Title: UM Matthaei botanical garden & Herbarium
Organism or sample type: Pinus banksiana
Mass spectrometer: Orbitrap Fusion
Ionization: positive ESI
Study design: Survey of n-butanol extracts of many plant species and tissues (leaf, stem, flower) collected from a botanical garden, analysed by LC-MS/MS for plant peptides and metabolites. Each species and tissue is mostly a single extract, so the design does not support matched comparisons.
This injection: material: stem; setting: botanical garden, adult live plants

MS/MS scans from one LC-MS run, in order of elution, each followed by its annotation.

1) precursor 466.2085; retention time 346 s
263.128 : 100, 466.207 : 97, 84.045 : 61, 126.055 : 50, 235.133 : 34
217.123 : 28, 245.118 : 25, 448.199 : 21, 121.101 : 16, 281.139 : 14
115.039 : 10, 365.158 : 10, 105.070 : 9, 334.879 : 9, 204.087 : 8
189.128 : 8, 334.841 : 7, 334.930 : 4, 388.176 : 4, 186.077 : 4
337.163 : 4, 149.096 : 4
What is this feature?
Composition C23H32NO9+; not identified further. Estimated probability 0.93.
Peaks: 84.045 C4H6NO+; 105.070 C8H9+; 115.039 C5H7O3+; 121.101 C9H13+; 126.055 C6H8NO2+; 149.096 C10H13O+; 186.077 C8H12NO4+; 189.128 C13H17O+; 204.087 C8H14NO5+; 217.123 C14H17O2+; 235.133 C14H19O3+; 245.118 C15H17O3+; 263.128 C15H19O4+; 281.139 C15H21O5+; 388.176 C21H26NO6+; 448.199 C23H30NO8+; 466.207 C23H32NO9+ (precursor)

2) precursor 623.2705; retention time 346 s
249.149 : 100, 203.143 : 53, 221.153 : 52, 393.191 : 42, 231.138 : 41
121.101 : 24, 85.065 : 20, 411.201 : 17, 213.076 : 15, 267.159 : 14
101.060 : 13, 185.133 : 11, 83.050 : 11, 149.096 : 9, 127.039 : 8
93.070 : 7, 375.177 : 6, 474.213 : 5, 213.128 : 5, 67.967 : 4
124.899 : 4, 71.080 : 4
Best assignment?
Composition C31H43O13+; not identified further. Likely class: Prenol lipids. Estimated probability 0.94.
Peaks: 83.050 C5H7O+; 85.065 C5H9O+; 93.070 C7H9+; 101.060 C5H9O2+; 121.101 C9H13+; 127.039 C6H7O3+; 149.096 C10H13O+; 185.133 C14H17+; 203.143 C14H19O+; 213.076 C10H13O5+; 213.128 C15H17O+; 221.153 C14H21O2+; 231.138 C15H19O2+; 249.149 C15H21O3+; 267.159 C15H23O4+; 393.191 C21H29O7+; 411.201 C21H31O8+

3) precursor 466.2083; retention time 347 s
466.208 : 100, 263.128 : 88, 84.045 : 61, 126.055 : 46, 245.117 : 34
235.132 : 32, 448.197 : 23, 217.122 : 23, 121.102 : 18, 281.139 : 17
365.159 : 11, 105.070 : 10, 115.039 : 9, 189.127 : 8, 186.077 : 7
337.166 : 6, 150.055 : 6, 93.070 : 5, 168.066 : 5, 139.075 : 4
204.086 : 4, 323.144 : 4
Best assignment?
Composition C23H32NO9+; not identified further. Estimated probability 0.93.
Peaks: 84.045 C4H6NO+; 93.070 C7H9+; 105.070 C8H9+; 115.039 C5H7O3+; 121.102 C9H13+; 126.055 C6H8NO2+; 139.075 C8H11O2+; 150.055 C8H8NO2+; 168.066 C8H10NO3+; 186.077 C8H12NO4+; 189.127 C13H17O+; 204.086 C8H14NO5+; 217.122 C14H17O2+; 235.132 C14H19O3+; 245.117 C15H17O3+; 263.128 C15H19O4+; 281.139 C15H21O5+; 337.166 C18H25O6+; 365.159 C19H25O7+; 448.197 C23H30NO8+; 466.208 C23H32NO9+ (precursor)

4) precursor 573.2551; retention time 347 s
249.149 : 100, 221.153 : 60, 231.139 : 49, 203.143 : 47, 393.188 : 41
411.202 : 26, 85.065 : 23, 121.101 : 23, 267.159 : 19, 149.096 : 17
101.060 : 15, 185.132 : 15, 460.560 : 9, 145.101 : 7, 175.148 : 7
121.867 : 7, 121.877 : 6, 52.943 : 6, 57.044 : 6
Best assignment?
Composition C27H41O13+; not identified further. Estimated probability 0.95.
Peaks: 85.065 C5H9O+; 101.060 C5H9O2+; 121.101 C9H13+; 145.101 C11H13+; 149.096 C10H13O+; 175.148 C13H19+; 185.132 C14H17+; 203.143 C14H19O+; 221.153 C14H21O2+; 231.139 C15H19O2+; 249.149 C15H21O3+; 267.159 C15H23O4+; 411.202 C21H31O8+

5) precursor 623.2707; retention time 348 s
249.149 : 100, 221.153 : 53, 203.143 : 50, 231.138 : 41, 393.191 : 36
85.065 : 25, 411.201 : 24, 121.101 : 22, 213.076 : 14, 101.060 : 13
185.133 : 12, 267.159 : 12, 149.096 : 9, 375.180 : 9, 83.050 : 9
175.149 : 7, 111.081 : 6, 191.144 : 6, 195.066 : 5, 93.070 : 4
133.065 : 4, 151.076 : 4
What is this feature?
Composition C31H43O13+; not identified further. Likely class: Prenol lipids. Estimated probability 0.94.
Peaks: 83.050 C5H7O+; 85.065 C5H9O+; 93.070 C7H9+; 101.060 C5H9O2+; 111.081 C7H11O+; 121.101 C9H13+; 133.065 C9H9O+; 149.096 C10H13O+; 151.076 C9H11O2+; 175.149 C13H19+; 185.133 C14H17+; 191.144 C13H19O+; 195.066 C10H11O4+; 203.143 C14H19O+; 213.076 C10H13O5+; 221.153 C14H21O2+; 231.138 C15H19O2+; 249.149 C15H21O3+; 267.159 C15H23O4+; 375.180 C21H27O6+; 393.191 C21H29O7+; 411.201 C21H31O8+

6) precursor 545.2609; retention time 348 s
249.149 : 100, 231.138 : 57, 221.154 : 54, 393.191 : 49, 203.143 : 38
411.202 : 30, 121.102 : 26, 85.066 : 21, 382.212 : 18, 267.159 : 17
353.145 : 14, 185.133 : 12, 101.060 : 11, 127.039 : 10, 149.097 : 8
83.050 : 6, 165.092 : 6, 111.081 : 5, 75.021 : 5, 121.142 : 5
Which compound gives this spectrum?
Composition C26H41O12+; not identified further. Estimated probability 1.00.
Peaks: 83.050 C5H7O+; 85.066 C5H9O+; 101.060 C5H9O2+; 111.081 C7H11O+; 121.102 C9H13+; 127.039 C6H7O3+; 149.097 C10H13O+; 165.092 C10H13O2+; 185.133 C14H17+; 203.143 C14H19O+; 221.154 C14H21O2+; 231.138 C15H19O2+; 249.149 C15H21O3+; 267.159 C15H23O4+; 353.145 C14H25O10+; 393.191 C21H29O7+; 411.202 C21H31O8+

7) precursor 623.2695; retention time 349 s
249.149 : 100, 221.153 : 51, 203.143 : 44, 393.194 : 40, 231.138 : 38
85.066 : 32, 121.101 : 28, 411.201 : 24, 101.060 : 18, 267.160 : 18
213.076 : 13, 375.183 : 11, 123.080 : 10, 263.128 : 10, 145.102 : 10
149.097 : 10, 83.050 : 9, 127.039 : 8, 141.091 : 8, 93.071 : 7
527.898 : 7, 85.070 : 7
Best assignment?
Composition C31H43O13+; not identified further. Likely class: Prenol lipids. Estimated probability 0.94.
Peaks: 83.050 C5H7O+; 85.066 C5H9O+; 93.071 C7H9+; 101.060 C5H9O2+; 121.101 C9H13+; 123.080 C8H11O+; 127.039 C6H7O3+; 141.091 C8H13O2+; 145.102 C11H13+; 149.097 C10H13O+; 203.143 C14H19O+; 213.076 C10H13O5+; 221.153 C14H21O2+; 231.138 C15H19O2+; 249.149 C15H21O3+; 263.128 C15H19O4+; 267.160 C15H23O4+; 411.201 C21H31O8+

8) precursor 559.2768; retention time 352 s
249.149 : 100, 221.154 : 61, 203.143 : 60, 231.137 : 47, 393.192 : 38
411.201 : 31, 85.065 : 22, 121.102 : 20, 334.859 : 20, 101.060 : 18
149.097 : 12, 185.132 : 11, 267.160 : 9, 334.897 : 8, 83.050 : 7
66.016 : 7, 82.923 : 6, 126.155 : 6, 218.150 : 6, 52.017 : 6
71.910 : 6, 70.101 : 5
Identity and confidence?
Composition C27H43O12+; not identified further. Estimated probability 0.96.
Peaks: 83.050 C5H7O+; 85.065 C5H9O+; 101.060 C5H9O2+; 121.102 C9H13+; 149.097 C10H13O+; 185.132 C14H17+; 203.143 C14H19O+; 221.154 C14H21O2+; 231.137 C15H19O2+; 249.149 C15H21O3+; 267.160 C15H23O4+; 393.192 C21H29O7+; 411.201 C21H31O8+

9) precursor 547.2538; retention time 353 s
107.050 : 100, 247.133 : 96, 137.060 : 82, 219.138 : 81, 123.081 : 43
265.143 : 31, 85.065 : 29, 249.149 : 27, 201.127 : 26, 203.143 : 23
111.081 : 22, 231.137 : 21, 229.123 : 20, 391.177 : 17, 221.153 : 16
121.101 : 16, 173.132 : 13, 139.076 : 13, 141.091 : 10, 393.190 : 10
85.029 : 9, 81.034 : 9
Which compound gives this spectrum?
Composition C29H39O10+; not identified further. Likely class: Prenol lipids. Estimated probability 0.96.
Peaks: 81.034 C5H5O+; 85.029 C4H5O2+; 85.065 C5H9O+; 107.050 C7H7O+; 111.081 C7H11O+; 121.101 C9H13+; 123.081 C8H11O+; 137.060 C8H9O2+; 139.076 C8H11O2+; 141.091 C8H13O2+; 173.132 C13H17+; 201.127 C14H17O+; 203.143 C14H19O+; 219.138 C14H19O2+; 221.153 C14H21O2+; 229.123 C15H17O2+; 247.133 C15H19O3+; 249.149 C15H21O3+; 265.143 C15H21O4+; 391.177 C21H27O7+; 393.190 C21H29O7+

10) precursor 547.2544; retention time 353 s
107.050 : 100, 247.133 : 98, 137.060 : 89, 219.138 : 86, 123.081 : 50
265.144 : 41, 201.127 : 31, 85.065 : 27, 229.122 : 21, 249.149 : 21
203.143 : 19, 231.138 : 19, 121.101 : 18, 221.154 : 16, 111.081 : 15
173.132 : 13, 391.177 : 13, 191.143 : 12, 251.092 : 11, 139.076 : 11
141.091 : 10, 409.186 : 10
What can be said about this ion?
Composition C29H39O10+; not identified further. Likely class: Prenol lipids. Estimated probability 0.96.
Peaks: 85.065 C5H9O+; 107.050 C7H7O+; 111.081 C7H11O+; 121.101 C9H13+; 123.081 C8H11O+; 137.060 C8H9O2+; 139.076 C8H11O2+; 141.091 C8H13O2+; 173.132 C13H17+; 191.143 C13H19O+; 201.127 C14H17O+; 203.143 C14H19O+; 219.138 C14H19O2+; 221.154 C14H21O2+; 229.122 C15H17O2+; 231.138 C15H19O2+; 247.133 C15H19O3+; 249.149 C15H21O3+; 251.092 C13H15O5+; 265.144 C15H21O4+; 391.177 C21H27O7+; 409.186 C21H29O8+

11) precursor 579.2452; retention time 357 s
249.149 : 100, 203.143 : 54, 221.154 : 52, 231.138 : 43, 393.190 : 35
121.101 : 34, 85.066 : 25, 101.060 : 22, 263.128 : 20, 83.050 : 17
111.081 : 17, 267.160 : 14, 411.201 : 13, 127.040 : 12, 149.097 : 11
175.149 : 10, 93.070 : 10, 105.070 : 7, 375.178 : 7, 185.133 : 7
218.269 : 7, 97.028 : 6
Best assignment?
Composition C29H39O12+; not identified further. Likely class: Prenol lipids. Estimated probability 0.94.
Peaks: 83.050 C5H7O+; 85.066 C5H9O+; 93.070 C7H9+; 97.028 C5H5O2+; 101.060 C5H9O2+; 105.070 C8H9+; 111.081 C7H11O+; 121.101 C9H13+; 127.040 C6H7O3+; 149.097 C10H13O+; 175.149 C13H19+; 185.133 C14H17+; 203.143 C14H19O+; 221.154 C14H21O2+; 231.138 C15H19O2+; 249.149 C15H21O3+; 263.128 C15H19O4+; 267.160 C15H23O4+; 393.190 C21H29O7+; 411.201 C21H31O8+

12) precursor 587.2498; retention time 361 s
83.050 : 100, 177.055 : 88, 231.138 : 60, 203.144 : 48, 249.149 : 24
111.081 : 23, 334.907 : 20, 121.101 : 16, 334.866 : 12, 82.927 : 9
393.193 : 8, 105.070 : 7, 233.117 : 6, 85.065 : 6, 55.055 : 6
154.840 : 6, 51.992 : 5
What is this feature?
Composition C31H39O11+; not identified further. Estimated probability 0.90.
Peaks: 55.055 C4H7+; 83.050 C5H7O+; 85.065 C5H9O+; 105.070 C8H9+; 111.081 C7H11O+; 121.101 C9H13+; 177.055 C10H9O3+; 203.144 C14H19O+; 231.138 C15H19O2+; 233.117 C14H17O3+; 249.149 C15H21O3+
